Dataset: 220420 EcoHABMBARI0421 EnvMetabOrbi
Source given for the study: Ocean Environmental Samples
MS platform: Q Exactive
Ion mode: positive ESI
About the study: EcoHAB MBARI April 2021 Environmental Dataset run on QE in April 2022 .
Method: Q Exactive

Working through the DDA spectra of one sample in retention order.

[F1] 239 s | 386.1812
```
{104.107, 100}
{386.182, 78} (precursor)
{132.102, 26}
{351.145, 24} (C18H23O7+ loss of H2O + NH3)
{333.134, 18} (C18H21O6+ loss of 2 H2O + NH3)
{351.107, 16}
{305.139, 12} (C17H21O5+ loss of CH7NO3)
{287.128, 12} (C17H19O4+ loss of CH9NO4)
{369.156, 11} (C18H25O8+ loss of NH3)
{305.102, 11} (C16H17O6+ loss of C2H11NO2)
```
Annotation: Composition C18H28NO8+; not identified further.

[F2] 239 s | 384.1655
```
{349.129, 100} (C18H21O7+ loss of H2O + NH3)
{367.140, 75} (C18H23O8+ loss of NH3)
{303.123, 55} (C17H19O5+ loss of CH7NO3)
{331.118, 53} (C18H19O6+ loss of 2 H2O + NH3)
{321.134, 40} (C17H21O6+ loss of CH5NO2)
{285.112, 32} (C17H17O4+ loss of CH9NO4)
{384.165, 28} (precursor)
{331.155, 27}
{349.165, 23}
{257.117, 23} (C16H17O3+ loss of C2H9NO5)
```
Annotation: Composition C18H26NO8+; not identified further.

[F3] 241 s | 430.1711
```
{395.134, 100} (C19H23O9+ loss of H2O + NH3)
{377.123, 87} (C19H21O8+ loss of 2 H2O + NH3)
{349.128, 69} (C18H21O7+ loss of CH7NO3)
{331.118, 59} (C18H19O6+ loss of CH9NO4)
{413.143, 40}
{367.139, 37} (C18H23O8+ loss of CH5NO2)
{377.161, 35}
{303.123, 35} (C17H19O5+ loss of C2H9NO5)
{359.112, 35} (C19H19O7+ loss of H9NO3)
{331.154, 28}
```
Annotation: C19H28NO10+; most likely C19H24O10 as [M+NH4]+. No structure assigned.

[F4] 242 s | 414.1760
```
{379.139, 100} (C19H23O8+ loss of H2O + NH3)
{361.128, 74} (C19H21O7+ loss of 2 H2O + NH3)
{333.133, 57} (C18H21O6+ loss of CH7NO3)
{315.123, 49} (C18H19O5+ loss of CH9NO4)
{397.152, 43}
{351.144, 38} (C18H23O7+ loss of CH5NO2)
{379.100, 32}
{287.128, 31} (C17H19O4+ loss of C2H9NO5)
{343.117, 28} (C19H19O6+ loss of H9NO3)
{273.112, 22} (C16H17O4+ loss of C3H11NO5)
```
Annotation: C19H28NO9+; most likely C19H24O9 as [M+NH4]+. No structure assigned.

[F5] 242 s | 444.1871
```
{409.150, 100} (C20H25O9+ loss of H2O + NH3)
{391.139, 88} (C20H23O8+ loss of 2 H2O + NH3)
{247.074, 63}
{363.145, 63} (C19H23O7+ loss of CH7NO3)
{345.134, 62} (C19H21O6+ loss of CH9NO4)
{373.128, 44} (C20H21O7+ loss of H9NO3)
{137.060, 36} (C8H9O2+)
{409.110, 36}
{381.160, 34}
{299.128, 33} (C18H19O4+ loss of C2H11NO6)
```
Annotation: C20H30NO10+; most likely C20H26O10 as [M+NH4]+. No structure assigned.
